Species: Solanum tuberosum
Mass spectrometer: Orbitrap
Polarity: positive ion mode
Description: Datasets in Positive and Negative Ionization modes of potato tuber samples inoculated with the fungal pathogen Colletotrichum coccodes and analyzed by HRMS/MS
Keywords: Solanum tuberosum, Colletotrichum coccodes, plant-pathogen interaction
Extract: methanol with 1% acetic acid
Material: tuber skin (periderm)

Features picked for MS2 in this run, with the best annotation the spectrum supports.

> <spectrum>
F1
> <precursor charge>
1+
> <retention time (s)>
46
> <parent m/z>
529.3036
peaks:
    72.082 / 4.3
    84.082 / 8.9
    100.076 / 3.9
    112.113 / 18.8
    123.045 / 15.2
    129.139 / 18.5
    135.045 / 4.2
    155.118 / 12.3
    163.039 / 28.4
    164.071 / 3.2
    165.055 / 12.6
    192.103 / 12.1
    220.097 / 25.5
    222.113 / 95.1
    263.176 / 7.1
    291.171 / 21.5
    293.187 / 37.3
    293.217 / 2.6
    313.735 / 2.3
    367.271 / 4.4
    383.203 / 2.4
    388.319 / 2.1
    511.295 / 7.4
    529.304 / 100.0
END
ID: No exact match. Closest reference: Kukoamine B, NCCCN(CCCCNCCCNC(=O)CCc1ccc(O)c(O)c1)C(=O)CCc1ccc(O)c(O)c1 ([M+H]+ 531.3177), shifted by -2.0157 (-H2). Ion C28H41N4O6+, neutral C28H40N4O6. The link is tentative.
Peak formulas, by exact mass: 529.304: C28H41N4O6+ precursor; 367.271: C19H35N4O3+ (C9H6O3 lost); 293.187: C16H25N2O3+; 291.171: C16H23N2O3+; 222.113: C12H16NO3+; 220.097: C12H14NO3+; 165.055: C9H9O3+; 164.071: C9H10NO2+; 163.039: C9H7O3+; 135.045: C8H7O2+; 129.139: C7H17N2+; 123.045: C7H7O2+; 112.113: C7H14N+; 100.076: C5H10NO+; 84.082: C5H10N+; 72.082: C4H10N+

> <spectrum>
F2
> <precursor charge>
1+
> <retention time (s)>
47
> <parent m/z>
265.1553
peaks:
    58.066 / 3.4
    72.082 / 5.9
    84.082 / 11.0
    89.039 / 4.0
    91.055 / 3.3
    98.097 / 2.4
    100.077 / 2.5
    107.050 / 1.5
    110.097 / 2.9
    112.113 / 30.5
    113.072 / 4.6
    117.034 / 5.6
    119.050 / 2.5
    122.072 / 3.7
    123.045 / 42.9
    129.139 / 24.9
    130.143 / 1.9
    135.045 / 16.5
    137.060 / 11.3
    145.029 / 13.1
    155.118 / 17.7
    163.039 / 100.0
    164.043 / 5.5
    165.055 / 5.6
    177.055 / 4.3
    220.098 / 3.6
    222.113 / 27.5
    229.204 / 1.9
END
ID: Ion C14H21N2O3+, likely [M+H]+ of C14H20N2O3; structure open.
Peak formulas, by exact mass: 222.113: C12H16NO3+ (C2H5N lost); 177.055: C10H9O3+ (C4H12N2 lost); 165.055: C9H9O3+ (C5H12N2 lost); 163.039: C9H7O3+ (C5H14N2 lost); 155.118: C8H15N2O+ (C6H6O2 lost); 145.029: C9H5O2+ (C5H16N2O lost); 137.060: C8H9O2+ (C6H12N2O lost); 135.045: C8H7O2+ (C6H14N2O lost); 129.139: C7H17N2+ (C7H4O3 lost); 123.045: C7H7O2+ (C7H14N2O lost); 117.034: C8H5O+ (C6H16N2O2 lost); 113.072: C5H9N2O+ (C9H12O2 lost); 112.113: C7H14N+ (C7H7NO3 lost); 89.039: C7H5+ (C7H16N2O3 lost); 84.082: C5H10N+ (C9H11NO3 lost); 72.082: C4H10N+ (C10H11NO3 lost)
Candidates for C14H20N2O3 [M+H]+, with the chance of each: 0.20 N-(5-aminopentyl)-3-(3,4-dihydroxyphenyl)prop-2-enamide, NCCCCCNC(=O)C=Cc1ccc(O)c(O)c1 (in silico); 0.07 COc1ccc(C=CC(=O)NCCCCN)cc1O; 0.73 other

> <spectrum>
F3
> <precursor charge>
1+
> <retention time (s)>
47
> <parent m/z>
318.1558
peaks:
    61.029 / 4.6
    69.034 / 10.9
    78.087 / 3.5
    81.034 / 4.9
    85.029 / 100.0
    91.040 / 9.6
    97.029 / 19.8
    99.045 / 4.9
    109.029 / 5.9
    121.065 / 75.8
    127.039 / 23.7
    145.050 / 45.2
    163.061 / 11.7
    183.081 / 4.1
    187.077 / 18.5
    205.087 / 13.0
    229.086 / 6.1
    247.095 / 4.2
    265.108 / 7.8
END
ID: [M+NH4]+ of Salidroside (C14H20O7); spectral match. OCC1OC(OCCc2ccc(O)cc2)C(O)C(O)C1O Alternative with the same formula: 2-[4-(2-hydroxyethyl)phenoxy]-6-(hydroxymethyl)oxane-3,4,5-triol (OCCc1ccc(OC2OC(CO)C(O)C(O)C2O)cc1). Compound class: Organooxygen compounds.
Peak formulas, by exact mass: 229.086: C14H13O3+ (H11NO4 lost); 205.087: C12H13O3+ (C2H11NO4 lost); 187.077: C12H11O2+ (C2H13NO5 lost); 183.081: C13H11O+ (CH13NO6 lost); 145.050: C6H9O4+ (C8H15NO3 lost); 127.039: C6H7O3+ (C8H17NO4 lost); 121.065: C8H9O+ (C6H15NO6 lost); 109.029: C6H5O2+; 99.045: C5H7O2+; 97.029: C5H5O2+; 91.040: C3H7O3+; 85.029: C4H5O2+; 69.034: C4H5O+; 61.029: C2H5O2+

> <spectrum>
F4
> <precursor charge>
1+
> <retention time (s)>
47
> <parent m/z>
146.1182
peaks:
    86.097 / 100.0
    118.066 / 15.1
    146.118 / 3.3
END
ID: The ion is C7H16NO2+. Likely class: Carboxylic acids and derivatives.
Peak formulas, by exact mass: 146.118: C7H16NO2+ precursor; 86.097: C5H12N+ (C2H4O2 lost)

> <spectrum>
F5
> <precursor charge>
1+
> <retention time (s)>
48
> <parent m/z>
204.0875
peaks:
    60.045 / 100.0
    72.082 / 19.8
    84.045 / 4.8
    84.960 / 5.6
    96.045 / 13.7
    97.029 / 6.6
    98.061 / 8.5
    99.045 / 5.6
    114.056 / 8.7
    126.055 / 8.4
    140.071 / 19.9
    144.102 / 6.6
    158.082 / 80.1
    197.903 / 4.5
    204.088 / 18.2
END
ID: The ion is C8H14NO5+.
Peak formulas, by exact mass: 204.088: C8H14NO5+ precursor; 158.082: C7H12NO3+ (CH2O2 lost); 140.071: C7H10NO2+ (CH2O2 + H2O lost); 126.055: C6H8NO2+ (C2H6O3 lost); 114.056: C5H8NO2+ (C3H6O3 lost); 99.045: C5H7O2+ (C3H7NO3 lost); 98.061: C5H8NO+ (C3H6O4 lost); 97.029: C5H5O2+ (C3H9NO3 lost); 96.045: C5H6NO+ (C3H8O4 lost); 84.045: C4H6NO+ (C4H8O4 lost); 72.082: C4H10N+ (C4H4O5 lost); 60.045: C2H6NO+ (C6H8O4 lost)

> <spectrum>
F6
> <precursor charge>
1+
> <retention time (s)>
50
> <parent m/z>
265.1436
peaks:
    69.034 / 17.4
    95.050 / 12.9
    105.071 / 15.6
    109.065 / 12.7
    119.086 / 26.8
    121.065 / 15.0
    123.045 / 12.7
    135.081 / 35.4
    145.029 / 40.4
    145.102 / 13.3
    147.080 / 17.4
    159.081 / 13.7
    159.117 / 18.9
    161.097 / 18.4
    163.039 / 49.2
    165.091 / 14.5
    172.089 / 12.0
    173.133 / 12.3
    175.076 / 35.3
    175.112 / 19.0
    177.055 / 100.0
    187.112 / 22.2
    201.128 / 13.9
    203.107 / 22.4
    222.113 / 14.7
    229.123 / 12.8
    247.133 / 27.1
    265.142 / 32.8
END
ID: The ion is C15H21O4+.
Peak formulas, by exact mass: 265.142: C15H21O4+ precursor; 247.133: C15H19O3+ (H2O lost); 229.123: C15H17O2+ (2 H2O lost); 203.107: C13H15O2+ (C2H6O2 lost); 201.128: C14H17O+ (CH2O2 + H2O lost); 187.112: C13H15O+ (C2H6O3 lost); 177.055: C10H9O3+ (C5H12O lost); 175.112: C12H15O+ (C3H6O3 lost); 175.076: C11H11O2+ (C4H10O2 lost); 173.133: C13H17+ (C2H4O4 lost); 172.089: C12H12O+•; 165.091: C10H13O2+ (C5H8O2 lost); 163.039: C9H7O3+ (C6H14O lost); 161.097: C11H13O+ (C4H8O3 lost); 159.117: C12H15+ (C3H6O4 lost); 159.081: C11H11O+ (C4H10O3 lost); 147.080: C10H11O+ (C5H10O3 lost); 145.102: C11H13+ (C4H8O4 lost); 145.029: C9H5O2+ (C6H16O2 lost); 135.081: C9H11O+ (C6H10O3 lost); 123.045: C7H7O2+ (C8H14O2 lost); 121.065: C8H9O+ (C7H12O3 lost); 119.086: C9H11+ (C6H10O4 lost); 109.065: C7H9O+ (C8H12O3 lost); 105.071: C8H9+ (C7H12O4 lost); 95.050: C6H7O+ (C9H14O3 lost); 69.034: C4H5O+ (C11H16O3 lost)

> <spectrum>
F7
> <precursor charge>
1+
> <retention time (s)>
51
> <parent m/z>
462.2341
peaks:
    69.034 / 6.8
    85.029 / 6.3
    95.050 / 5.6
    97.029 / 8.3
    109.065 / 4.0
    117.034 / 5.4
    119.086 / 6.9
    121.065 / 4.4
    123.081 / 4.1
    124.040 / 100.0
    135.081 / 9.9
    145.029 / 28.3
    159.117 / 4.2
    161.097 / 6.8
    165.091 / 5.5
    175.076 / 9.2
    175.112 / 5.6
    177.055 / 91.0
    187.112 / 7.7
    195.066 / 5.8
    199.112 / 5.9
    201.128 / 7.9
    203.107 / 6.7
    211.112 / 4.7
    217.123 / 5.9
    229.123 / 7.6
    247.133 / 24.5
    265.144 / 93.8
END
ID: The ion is C21H36NO10+. Likely class: Prenol lipids.
Peak formulas, by exact mass: 265.144: C15H21O4+ (C6H15NO6 lost); 247.133: C15H19O3+; 229.123: C15H17O2+; 217.123: C14H17O2+; 211.112: C15H15O+; 203.107: C13H15O2+; 201.128: C14H17O+; 199.112: C14H15O+; 195.066: C10H11O4+; 187.112: C13H15O+; 177.055: C10H9O3+; 175.112: C12H15O+; 175.076: C11H11O2+; 165.091: C10H13O2+; 161.097: C11H13O+; 159.117: C12H15+; 145.029: C9H5O2+; 135.081: C9H11O+; 123.081: C8H11O+; 121.065: C8H9O+; 119.086: C9H11+; 117.034: C8H5O+; 109.065: C7H9O+; 97.029: C5H5O2+; 95.050: C6H7O+; 85.029: C4H5O2+; 69.034: C4H5O+

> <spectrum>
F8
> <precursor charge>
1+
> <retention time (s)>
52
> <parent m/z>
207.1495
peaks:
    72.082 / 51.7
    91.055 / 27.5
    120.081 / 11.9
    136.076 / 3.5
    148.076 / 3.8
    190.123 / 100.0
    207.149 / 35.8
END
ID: Ion C12H19N2O+, likely [M+H]+ of C12H18N2O; structure open. Likely class: Benzene and substituted derivatives.
Peak formulas, by exact mass: 207.149: C12H19N2O+ precursor; 190.123: C12H16NO+ (NH3 lost); 120.081: C8H10N+ (C4H9NO lost); 91.055: C7H7+ (C5H12N2O lost); 72.082: C4H10N+ (C8H9NO lost)
Candidates for C12H18N2O [M+H]+, with the chance of each: 0.22 N-(4-aminobutyl)-2-phenylacetamide, NCCCCNC(=O)Cc1ccccc1 (in silico); 0.78 other

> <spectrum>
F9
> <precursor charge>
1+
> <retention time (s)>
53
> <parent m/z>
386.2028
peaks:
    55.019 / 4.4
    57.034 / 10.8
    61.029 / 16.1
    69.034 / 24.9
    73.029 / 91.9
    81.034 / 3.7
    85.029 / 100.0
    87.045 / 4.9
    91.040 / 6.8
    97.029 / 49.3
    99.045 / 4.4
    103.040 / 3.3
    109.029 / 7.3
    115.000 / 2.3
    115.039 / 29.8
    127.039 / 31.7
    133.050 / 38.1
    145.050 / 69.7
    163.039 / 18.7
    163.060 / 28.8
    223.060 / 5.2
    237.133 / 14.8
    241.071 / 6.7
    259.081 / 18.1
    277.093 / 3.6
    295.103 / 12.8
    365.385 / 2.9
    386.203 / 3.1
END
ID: Ion C15H32NO10+, likely [M+NH4]+ of C15H28O10; structure open.
Peak formulas, by exact mass: 386.203: C15H32NO10+ precursor; 237.133: C10H21O6+ (C5H11NO4 lost); 163.060: C6H11O5+; 163.039: C9H7O3+; 145.050: C6H9O4+; 133.050: C5H9O4+; 127.039: C6H7O3+; 115.039: C5H7O3+; 109.029: C6H5O2+; 99.045: C5H7O2+; 97.029: C5H5O2+; 91.040: C3H7O3+; 87.045: C4H7O2+; 85.029: C4H5O2+; 73.029: C3H5O2+; 69.034: C4H5O+; 61.029: C2H5O2+; 57.034: C3H5O+; 55.019: C3H3O+
Candidates for C15H28O10 [M+NH4]+, with the chance of each: 0.07 CCCCOC1OC(COC2OCC(O)C(O)C2O)C(O)C(O)C1O (in silico); 0.05 CCC(C)OC1OC(COC2OCC(O)C(O)C2O)C(O)C(O)C1O (in silico); 0.04 CC(C)COC1OC(COC2OCC(O)C(O)C2O)C(O)C(O)C1O (in silico); 0.84 other

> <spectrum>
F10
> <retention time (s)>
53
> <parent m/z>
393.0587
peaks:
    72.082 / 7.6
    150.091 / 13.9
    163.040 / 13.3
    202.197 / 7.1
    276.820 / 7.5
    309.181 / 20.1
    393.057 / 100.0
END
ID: No confident match or formula.

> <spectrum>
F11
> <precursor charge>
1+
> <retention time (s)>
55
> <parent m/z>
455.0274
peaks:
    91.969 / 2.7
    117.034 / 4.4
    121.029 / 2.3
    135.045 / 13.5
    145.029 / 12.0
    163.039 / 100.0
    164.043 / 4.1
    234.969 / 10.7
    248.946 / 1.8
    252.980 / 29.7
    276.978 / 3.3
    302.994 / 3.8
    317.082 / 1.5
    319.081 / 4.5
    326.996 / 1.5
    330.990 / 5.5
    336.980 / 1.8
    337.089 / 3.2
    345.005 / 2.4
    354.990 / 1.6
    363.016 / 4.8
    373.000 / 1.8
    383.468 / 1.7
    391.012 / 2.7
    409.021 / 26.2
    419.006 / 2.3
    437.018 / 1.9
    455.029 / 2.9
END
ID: Unknown.

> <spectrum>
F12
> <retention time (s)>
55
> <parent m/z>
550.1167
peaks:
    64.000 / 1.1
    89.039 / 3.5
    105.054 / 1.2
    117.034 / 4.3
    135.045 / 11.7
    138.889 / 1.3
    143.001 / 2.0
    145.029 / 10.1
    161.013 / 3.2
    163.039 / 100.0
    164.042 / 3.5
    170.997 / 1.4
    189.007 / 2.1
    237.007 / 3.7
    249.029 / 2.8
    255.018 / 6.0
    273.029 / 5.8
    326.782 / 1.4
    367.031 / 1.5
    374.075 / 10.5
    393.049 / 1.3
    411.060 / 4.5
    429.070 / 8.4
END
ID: No annotation.

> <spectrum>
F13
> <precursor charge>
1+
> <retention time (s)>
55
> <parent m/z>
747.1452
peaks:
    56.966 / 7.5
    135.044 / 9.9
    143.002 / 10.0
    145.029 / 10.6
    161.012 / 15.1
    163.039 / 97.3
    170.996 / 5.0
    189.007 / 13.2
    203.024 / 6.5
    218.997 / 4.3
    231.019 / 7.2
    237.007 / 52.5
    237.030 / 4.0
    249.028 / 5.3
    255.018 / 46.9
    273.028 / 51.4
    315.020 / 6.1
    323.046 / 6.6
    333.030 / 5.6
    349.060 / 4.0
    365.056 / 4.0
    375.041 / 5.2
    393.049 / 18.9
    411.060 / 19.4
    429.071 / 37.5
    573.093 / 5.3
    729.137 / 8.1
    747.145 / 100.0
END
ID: No annotation.

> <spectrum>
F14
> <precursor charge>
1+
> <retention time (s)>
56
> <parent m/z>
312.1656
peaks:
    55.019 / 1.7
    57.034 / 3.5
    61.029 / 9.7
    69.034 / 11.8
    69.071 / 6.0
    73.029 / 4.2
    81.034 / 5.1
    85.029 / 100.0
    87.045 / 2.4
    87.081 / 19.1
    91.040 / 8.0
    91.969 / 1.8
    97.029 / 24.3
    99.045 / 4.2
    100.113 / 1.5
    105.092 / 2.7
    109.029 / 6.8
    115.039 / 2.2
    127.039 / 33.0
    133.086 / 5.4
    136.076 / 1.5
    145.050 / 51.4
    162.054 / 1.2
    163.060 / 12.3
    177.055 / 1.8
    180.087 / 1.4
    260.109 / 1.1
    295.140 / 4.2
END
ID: Ion C12H26NO8+, likely [M+NH4]+ of C12H22O8; structure open.
Peak formulas, by exact mass: 295.140: C12H23O8+ (NH3 lost); 163.060: C6H11O5+ (C6H15NO3 lost); 145.050: C6H9O4+ (C6H17NO4 lost); 133.086: C6H13O3+ (C6H13NO5 lost); 127.039: C6H7O3+ (C6H19NO5 lost); 109.029: C6H5O2+; 99.045: C5H7O2+; 97.029: C5H5O2+; 91.040: C3H7O3+; 87.081: C5H11O+; 85.029: C4H5O2+; 81.034: C5H5O+; 73.029: C3H5O2+; 69.071: C5H9+; 69.034: C4H5O+; 61.029: C2H5O2+

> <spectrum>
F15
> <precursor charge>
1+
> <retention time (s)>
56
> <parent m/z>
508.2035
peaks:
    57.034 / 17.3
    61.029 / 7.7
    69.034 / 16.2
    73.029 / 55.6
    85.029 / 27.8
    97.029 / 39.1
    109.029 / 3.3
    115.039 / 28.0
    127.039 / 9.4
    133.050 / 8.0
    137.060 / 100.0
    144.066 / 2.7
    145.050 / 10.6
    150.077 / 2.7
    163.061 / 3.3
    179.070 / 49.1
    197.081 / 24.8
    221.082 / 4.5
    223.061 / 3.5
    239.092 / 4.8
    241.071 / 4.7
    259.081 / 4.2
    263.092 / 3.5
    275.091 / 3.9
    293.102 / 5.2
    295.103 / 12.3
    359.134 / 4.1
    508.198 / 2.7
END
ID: Ion C21H34NO13+, likely [M+NH4]+ of C21H30O13; structure open. Likely class: Organooxygen compounds.
Peak formulas, by exact mass: 508.198: C21H34NO13+ precursor; 359.134: C16H23O9+ (C5H11NO4 lost); 295.103: C11H19O9+; 259.081: C11H15O7+; 241.071: C11H13O6+; 239.092: C12H15O5+; 221.082: C12H13O4+; 197.081: C10H13O4+; 179.070: C10H11O3+; 145.050: C6H9O4+; 137.060: C8H9O2+; 133.050: C5H9O4+; 127.039: C6H7O3+; 115.039: C5H7O3+; 97.029: C5H5O2+; 85.029: C4H5O2+; 73.029: C3H5O2+; 69.034: C4H5O+; 61.029: C2H5O2+; 57.034: C3H5O+
Candidates for C21H30O13 [M+NH4]+, with the chance of each: 0.10 COc1cc(CCC(=O)O)ccc1OC1OC(COC2OCC(O)C(O)C2O)C(O)C(O)C1O (in silico); 0.90 other

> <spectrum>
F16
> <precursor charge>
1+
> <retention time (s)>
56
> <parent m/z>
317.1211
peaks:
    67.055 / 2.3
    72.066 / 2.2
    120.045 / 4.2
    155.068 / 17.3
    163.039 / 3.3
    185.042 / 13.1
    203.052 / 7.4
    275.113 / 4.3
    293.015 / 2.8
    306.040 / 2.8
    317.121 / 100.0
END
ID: Ion C12H22NaO8+, likely [M+Na]+ of C12H22O8; structure open.
Peak formulas, by exact mass: 317.121: C12H22NaO8+ precursor; 275.113: C12H19O7+ (H3NaO lost); 203.052: C6H12NaO6+ (C6H10O2 lost); 185.042: C6H10NaO5+ (C6H12O3 lost); 163.039: C9H7O3+ (C3H15NaO5 lost); 155.068: C6H12NaO3+ (C6H10O5 lost); 67.055: C5H7+

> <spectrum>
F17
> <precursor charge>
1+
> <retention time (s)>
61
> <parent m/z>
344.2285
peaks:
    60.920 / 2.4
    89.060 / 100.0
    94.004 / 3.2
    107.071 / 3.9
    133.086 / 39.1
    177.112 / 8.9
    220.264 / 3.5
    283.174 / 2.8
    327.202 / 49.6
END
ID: C14H30O8, seen as [M+NH4]+; assigned to heptaethylene glycol, OCCOCCOCCOCCOCCOCCOCCO. Likely class: Organooxygen compounds.
Peak formulas, by exact mass: 327.202: C14H31O8+ (NH3 lost); 177.112: C8H17O4+ (piece *CCOCCOCCOCCO); 133.086: C6H13O3+ (piece *CCOCCOCCO); 89.060: C4H9O2+ (piece *CCOCCO)
Candidates for C14H30O8 [M+NH4]+, with the chance of each: 0.95 heptaethylene glycol, OCCOCCOCCOCCOCCOCCOCCO; 0.05 other

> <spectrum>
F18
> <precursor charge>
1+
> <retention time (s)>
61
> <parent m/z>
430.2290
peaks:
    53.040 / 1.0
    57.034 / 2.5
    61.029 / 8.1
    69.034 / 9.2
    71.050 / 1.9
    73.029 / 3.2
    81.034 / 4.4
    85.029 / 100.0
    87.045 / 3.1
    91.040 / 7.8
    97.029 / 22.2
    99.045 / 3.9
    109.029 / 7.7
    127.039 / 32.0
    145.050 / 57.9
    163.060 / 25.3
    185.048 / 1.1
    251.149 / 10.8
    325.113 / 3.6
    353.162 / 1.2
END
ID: Ion C17H36NO11+, likely [M+NH4]+ of C17H32O11; structure open. Likely class: Fatty Acyls.
Peak formulas, by exact mass: 251.149: C11H23O6+ (C6H13NO5 lost); 163.060: C6H11O5+; 145.050: C6H9O4+; 127.039: C6H7O3+; 109.029: C6H5O2+; 97.029: C5H5O2+; 91.040: C3H7O3+; 85.029: C4H5O2+; 81.034: C5H5O+; 69.034: C4H5O+; 61.029: C2H5O2+
Candidates for C17H32O11 [M+NH4]+, with the chance of each: 0.06 CCCCCOC1OC(CO)C(OC2OC(CO)C(O)C(O)C2O)C(O)C1O; 0.04 CCCC(C)OC1OC(COC2OC(CO)C(O)C(O)C2O)C(O)C(O)C1O; 0.03 Isopentyl gentiobioside, CC(C)CCOC1OC(COC2OC(CO)C(O)C(O)C2O)C(O)C(O)C1O; 0.87 other

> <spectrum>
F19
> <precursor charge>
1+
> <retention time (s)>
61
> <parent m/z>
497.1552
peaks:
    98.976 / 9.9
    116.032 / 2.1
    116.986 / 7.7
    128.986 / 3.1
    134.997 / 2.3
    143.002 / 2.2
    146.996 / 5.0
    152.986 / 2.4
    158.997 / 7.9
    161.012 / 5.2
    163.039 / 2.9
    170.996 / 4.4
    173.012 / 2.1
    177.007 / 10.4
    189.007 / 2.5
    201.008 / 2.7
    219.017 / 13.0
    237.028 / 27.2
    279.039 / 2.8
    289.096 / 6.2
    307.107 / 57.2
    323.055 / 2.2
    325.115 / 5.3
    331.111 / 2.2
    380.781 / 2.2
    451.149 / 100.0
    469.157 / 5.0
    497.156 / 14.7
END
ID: Unknown.

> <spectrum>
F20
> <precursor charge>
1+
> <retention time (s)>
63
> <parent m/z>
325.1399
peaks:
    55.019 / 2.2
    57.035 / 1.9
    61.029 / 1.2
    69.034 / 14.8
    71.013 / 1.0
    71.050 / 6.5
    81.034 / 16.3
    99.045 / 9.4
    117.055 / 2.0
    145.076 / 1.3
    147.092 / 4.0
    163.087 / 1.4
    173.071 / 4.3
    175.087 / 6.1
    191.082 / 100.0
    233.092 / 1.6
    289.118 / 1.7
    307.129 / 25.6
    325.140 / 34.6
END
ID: The ion is C15H21N2O6+. Likely class: Diazanaphthalenes.
Peak formulas, by exact mass: 325.140: C15H21N2O6+ precursor; 307.129: C15H19N2O5+ (H2O lost); 191.082: C10H11N2O2+ (C5H10O4 lost); 175.087: C10H11N2O+ (C5H10O5 lost); 173.071: C10H9N2O+ (C5H12O5 lost); 99.045: C5H7O2+; 81.034: C5H5O+; 71.050: C4H7O+; 69.034: C4H5O+
